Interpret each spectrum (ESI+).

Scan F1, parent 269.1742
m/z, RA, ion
55.0550, 24, C4H7+
57.0342, 34, C3H5O+
57.0706, 11, C4H9+
67.0548, 78, C5H7+
69.0704, 29, C5H9+
79.0547, 45, C6H7+
81.0703, 100, C6H9+
83.0496, 12, C5H7O+
83.0860, 19, C6H11+
91.0546, 32, C7H7+
93.0702, 71, C7H9+
95.0494, 12, C6H7O+
95.0858, 31, C7H11+
97.0650, 16, C6H9O+
105.0701, 16, C8H9+
107.0857, 34, C8H11+
117.0699, 12, C9H9+
121.1013, 19, C9H13+
131.0855, 14, C10H11+
133.1011, 14, C10H13+
135.1167, 12, C10H15+
136.0617, 15, 
149.1324, 40, C11H17+
159.1167, 24, C12H15+
177.1272, 15, C12H17O+ (loss of C3H8O3)
195.1379, 17, C12H19O2+ (loss of C3H6O2)
251.1634, 11, C15H23O3+ (loss of H2O)
269.1736, 79, C15H25O4+ (precursor)
ID: Ion formula C15H25O4+; adduct and structure open. Confidence 1.00. tR 2.7 min.

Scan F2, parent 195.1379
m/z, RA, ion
55.0549, 16, C4H7+
67.0548, 71, C5H7+
69.0704, 24, C5H9+
79.0547, 39, C6H7+
81.0339, 24, C5H5O+
81.0703, 100, C6H9+
83.0495, 12, C5H7O+
83.0858, 12, C6H11+
89.0600, 13, 
91.0545, 34, C7H7+
93.0702, 67, C7H9+
95.0494, 11, C6H7O+
95.0858, 31, C7H11+
97.0651, 14, C6H9O+ (loss of C6H10O)
105.0700, 16, C8H9+ (loss of C4H10O2)
107.0857, 27, C8H11+ (loss of C4H8O2)
117.0699, 14, C9H9+ (loss of C3H10O2)
121.0649, 9, C8H9O+ (loss of C4H10O)
121.1011, 12, C9H13+ (loss of C3H6O2)
131.0853, 15, C10H11+ (loss of C2H8O2)
133.1011, 27, C10H13+ (loss of C2H6O2)
135.0439, 29, 
135.1167, 29, C10H15+ (loss of C2H4O2)
138.0660, 16, 
149.1323, 21, C11H17+ (loss of CH2O2)
159.1166, 17, C12H15+ (loss of 2 H2O)
177.1273, 14, C12H17O+ (loss of H2O)
195.1378, 29, C12H19O2+ (precursor)
ID: Ion formula C12H19O2+; adduct and structure open. Confidence 1.00. tR 2.6 min.

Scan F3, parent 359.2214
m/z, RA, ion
55.0549, 32, C4H7+
57.0342, 24, C3H5O+
67.0548, 67, C5H7+
69.0705, 31, C5H9+
79.0547, 82, C6H7+
81.0703, 74, C6H9+
91.0546, 100, C7H7+
93.0702, 78, C7H9+
95.0495, 32, C6H7O+
95.0858, 49, C7H11+
105.0701, 73, C8H9+
107.0495, 32, C7H7O+
107.0858, 39, C8H11+
109.0649, 30, C7H9O+
109.1015, 25, C8H13+
117.0699, 55, C9H9+
119.0856, 53, C9H11+
121.1012, 26, C9H13+
129.0699, 45, C10H9+
131.0855, 64, C10H11+
133.1012, 33, C10H13+
143.0854, 33, C11H11+
145.1011, 33, C11H13+
155.0855, 26, C12H11+
157.1012, 28, C12H13+
323.1989, 27, 
341.2102, 37, C22H29O3+ (loss of H2O)
359.2217, 45, C22H31O4+ (precursor)
ID: Ion formula C22H31O4+; adduct and structure open. Confidence 1.00. tR 2.7 min.

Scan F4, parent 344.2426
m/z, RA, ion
55.0549, 11, C4H7+
57.0706, 12, C4H9+
67.0548, 21, C5H7+
69.0705, 14, C5H9+
79.0546, 21, C6H7+
81.0703, 29, C6H9+
91.0545, 25, C7H7+
93.0702, 21, C7H9+
95.0494, 8, C6H7O+
95.0858, 20, C7H11+
97.0650, 12, C6H9O+
105.0700, 19, C8H9+
107.0856, 12, C8H11+
109.0649, 11, C7H9O+
109.1013, 10, C8H13+
117.0699, 15, C9H9+
119.0855, 13, C9H11+
121.1009, 9, C9H13+
129.0698, 13, C10H9+
131.0855, 17, C10H11+
133.1010, 9, C10H13+
143.0855, 13, C11H11+
145.1011, 11, C11H13+
155.0854, 8, C12H11+
157.1009, 10, C12H13+
240.2317, 100, C15H30NO+
241.2348, 17, 
325.2150, 16, 
ID: Ion formula C18H34NO5+; adduct and structure open. Confidence 1.00. tR 2.7 min.

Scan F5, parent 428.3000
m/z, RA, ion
55.0549, 39, C4H7+
67.0547, 53, C5H7+
69.0704, 30, C5H9+
71.0860, 23, C5H11+
79.0547, 40, C6H7+
81.0703, 62, C6H9+
91.0544, 40, C7H7+
93.0702, 52, C7H9+
95.0494, 21, C6H7O+
95.0857, 35, C7H11+
105.0699, 34, C8H9+
107.0858, 31, C8H11+
109.1012, 20, C8H13+
119.0855, 30, C9H11+
131.0854, 18, C10H11+
147.1166, 17, C11H15+
161.1320, 16, C12H17+
259.2057, 24, 
276.2309, 62, 
294.2427, 28, C18H32NO2+
318.2420, 16, C20H32NO2+
351.2518, 15, 
355.2620, 34, 
356.2656, 26, 
368.2783, 75, C21H38NO4+ (loss of C2H4O2)
369.2809, 15, 
410.2888, 100, C23H40NO5+ (loss of H2O)
411.2926, 31, 
ID: Ion formula C23H42NO6+; adduct and structure open. Confidence 0.96. tR 2.7 min.

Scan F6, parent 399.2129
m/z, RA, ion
55.0184, 3, C3H3O+
55.0550, 9, C4H7+
57.0343, 3, 
67.0548, 12, C5H7+
69.0705, 6, C5H9+
71.0497, 3, C4H7O+
79.0547, 8, C6H7+
81.0339, 3, C5H5O+
81.0703, 12, C6H9+
83.0495, 3, C5H7O+
83.0861, 5, C6H11+
91.0545, 9, C7H7+
93.0702, 8, C7H9+
95.0859, 13, C7H11+
105.0703, 6, C8H9+
107.0492, 4, 
107.0854, 4, C8H11+
109.1013, 6, C8H13+
117.0367, 10, 
117.0696, 4, C9H9+
119.0855, 6, C9H11+
121.0648, 3, C8H9O+
129.0700, 4, C10H9+
131.0855, 5, C10H11+
137.0962, 3, 
145.1010, 4, C11H13+
381.2049, 3, 
399.2130, 100, C22H32NaO5+ (precursor)
ID: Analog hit: 5-(4-acetyloxy-3-hydroxy-2,5,5,8a-tetramethyl-3,4,4a,6,7,8-hexahydronaphthalen-1-yl)-3-methylpentanoic acid | CC(=O)OC1C(O)C(C)=C(CCC(C)CC(=O)O)C2(C)CCCC(C)(C)C12 | [M+Na]+ | delta -4.0313 | -H4. Ion C22H32NaO5+, neutral C22H32O5. The formula is firmer than the structure. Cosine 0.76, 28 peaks. tR 2.8 min.

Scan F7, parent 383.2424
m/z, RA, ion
55.0185, 65, C3H3O+
55.0549, 84, C4H7+
57.0342, 31, C3H5O+
67.0548, 100, C5H7+
69.0704, 37, C5H9+
71.0861, 33, C5H11+
72.0813, 30, 
79.0547, 63, C6H7+
81.0340, 26, C5H5O+
81.0703, 75, C6H9+
83.0495, 27, C5H7O+
83.0859, 42, C6H11+
91.0545, 65, C7H7+
93.0702, 78, C7H9+
95.0495, 31, C6H7O+
95.0858, 82, C7H11+
105.0700, 37, C8H9+
107.0493, 32, C7H7O+
107.0858, 37, C8H11+
109.0649, 23, C7H9O+
109.1014, 41, C8H13+
111.0806, 65, C7H11O+
119.0855, 42, C9H11+
137.0960, 47, C9H13O+
224.1277, 24, 
291.1949, 71, C18H27O3+ (loss of C3H8O3)
365.2318, 31, C21H33O5+ (loss of H2O)
383.2422, 72, C21H35O6+ (precursor)
ID: Formula only (level 4): ion C21H35O6+; adduct uncertain. tR 2.7 min.

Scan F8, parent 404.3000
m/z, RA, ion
55.0550, 27, C4H7+
57.0342, 15, C3H5O+
67.0548, 44, C5H7+
69.0705, 15, C5H9+
71.0861, 43, C5H11+
79.0547, 25, C6H7+
81.0703, 41, C6H9+
83.0860, 17, C6H11+
91.0546, 19, C7H7+
93.0702, 27, C7H9+
95.0858, 29, C7H11+
97.1014, 30, C7H13+
99.0808, 24, C6H11O+
105.0702, 15, C8H9+
107.0856, 19, C8H11+
109.1013, 19, C8H13+
119.0855, 13, C9H11+
121.1015, 10, C9H13+
125.0961, 25, C8H13O+
151.1116, 18, C10H15O+
173.1172, 24, C9H17O3+
189.1121, 11, C9H17O4+
227.1272, 29, 
229.1429, 15, C12H21O4+
245.1383, 16, C12H21O5+
277.2154, 29, C18H29O2+
351.2521, 100, C21H35O4+ (loss of 2 H2O + NH3)
352.2559, 29, 
ID: Likely formula C21H38O6 ([M+NH4]+, ion C21H42NO6+). Confidence 0.95. tR 2.7 min.

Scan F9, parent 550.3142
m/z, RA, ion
55.0550, 2, 
56.0502, 1, 
60.0814, 13, C3H10N+
67.0548, 2, 
69.0705, 2, 
70.0216, 1, 
70.0655, 1, 
71.0735, 5, 
79.0547, 2, 
81.0704, 2, 
86.0968, 46, C5H12N+
87.1000, 2, 
91.0544, 2, 
93.0702, 2, 
95.0858, 1, 
98.9843, 4, 
104.1072, 61, C5H14NO+
105.0700, 1, 
105.1107, 3, 
107.0858, 1, 
124.9998, 25, C2H6O4P+
131.0853, 1, 
132.1017, 2, 
184.0732, 100, C5H15NO4P+
185.0771, 4, 
229.1428, 1, 
532.3046, 3, 
550.3138, 19, C26H49NO9P+ (precursor)
ID: Ion formula C26H49NO9P+; adduct and structure open. Likely class: Glycerophospholipids. Confidence 0.93. tR 2.7 min.

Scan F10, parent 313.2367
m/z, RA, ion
55.0185, 30, C3H3O+
55.0550, 64, C4H7+
57.0706, 26, C4H9+
67.0548, 80, C5H7+
69.0704, 52, C5H9+
71.0861, 23, C5H11+
79.0547, 63, C6H7+
81.0703, 76, C6H9+
83.0496, 21, C5H7O+
83.0860, 26, C6H11+
85.0288, 21, C4H5O2+
91.0546, 100, C7H7+
93.0702, 56, C7H9+
95.0858, 57, C7H11+
97.1017, 35, C7H13+
105.0699, 39, C8H9+
107.0857, 31, C8H11+
108.0446, 21, 
109.0647, 21, C7H9O+
109.1013, 39, C8H13+
119.0857, 27, C9H11+
121.1013, 25, C9H13+
125.0961, 20, C8H13O+
135.1167, 21, C10H15+
156.0767, 22, 
158.1175, 46, 
277.2157, 56, C18H29O2+ (loss of 2 H2O)
295.2256, 43, 
ID: Ion formula C18H33O4+; adduct and structure open. Confidence 1.00. tR 2.6 min.

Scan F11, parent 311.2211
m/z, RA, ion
55.0185, 73, C3H3O+
55.0549, 38, C4H7+
67.0548, 51, C5H7+
69.0705, 22, C5H9+
71.0497, 12, C4H7O+
71.0860, 21, C5H11+
79.0547, 33, C6H7+
81.0703, 48, C6H9+
83.0859, 30, C6H11+
91.0545, 28, C7H7+
93.0702, 43, C7H9+
95.0859, 61, C7H11+
99.0807, 13, C6H11O+
105.0700, 16, C8H9+
107.0857, 22, C8H11+
109.0648, 13, C7H9O+
109.1014, 26, C8H13+
111.0806, 100, C7H11O+
119.0856, 20, C9H11+
121.1011, 26, C9H13+
137.0960, 24, C9H13O+
151.1116, 15, C10H15O+
275.1997, 17, C18H27O2+ (loss of 2 H2O)
277.2162, 13, 
293.2103, 71, C18H29O3+ (loss of H2O)
294.2136, 14, 
295.2261, 22, 
311.2211, 39, C18H31O4+ (precursor)
ID: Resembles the [M+H]+ spectrum of FA 18:2;O (m/z 297.2424); the precursor differs by +O -H2. Likely C18H30O4, observed as [M+H]+. The link is tentative. tR 2.7 min.

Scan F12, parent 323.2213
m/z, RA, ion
55.0549, 50, C4H7+
67.0548, 82, C5H7+
69.0704, 35, C5H9+
79.0547, 76, C6H7+
81.0703, 96, C6H9+
91.0545, 76, C7H7+
93.0702, 82, C7H9+
95.0494, 36, C6H7O+
95.0858, 78, C7H11+
105.0700, 65, C8H9+
107.0494, 30, C7H7O+
107.0857, 61, C8H11+
109.0650, 28, C7H9O+
109.1012, 32, C8H13+
117.0700, 37, C9H9+
119.0856, 56, C9H11+
121.1011, 41, C9H13+
123.0803, 27, C8H11O+
131.0854, 47, C10H11+
133.1013, 37, C10H13+
143.0852, 31, C11H11+
145.1011, 44, C11H13+
149.0959, 27, C10H13O+
161.0957, 29, C11H13O+
273.1843, 100, C18H25O2+ (loss of CH6O2)
291.1946, 68, C18H27O3+ (loss of CH4O)
305.2115, 56, C19H29O3+ (loss of H2O)
323.2209, 36, C19H31O4+ (precursor)
ID: Ion formula C19H31O4+; adduct and structure open. Confidence 1.00. tR 2.7 min.

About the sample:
Species: Mus musculus
MS platform: Q Exactive Plus
This injection: method: C8 column, positive mode, Q Exactive Plus; health: acute Chagas disease; treatment: infected, benznidazole; time: 17 days after infection; strain: C3H/HeJ; material: oesophagus
Data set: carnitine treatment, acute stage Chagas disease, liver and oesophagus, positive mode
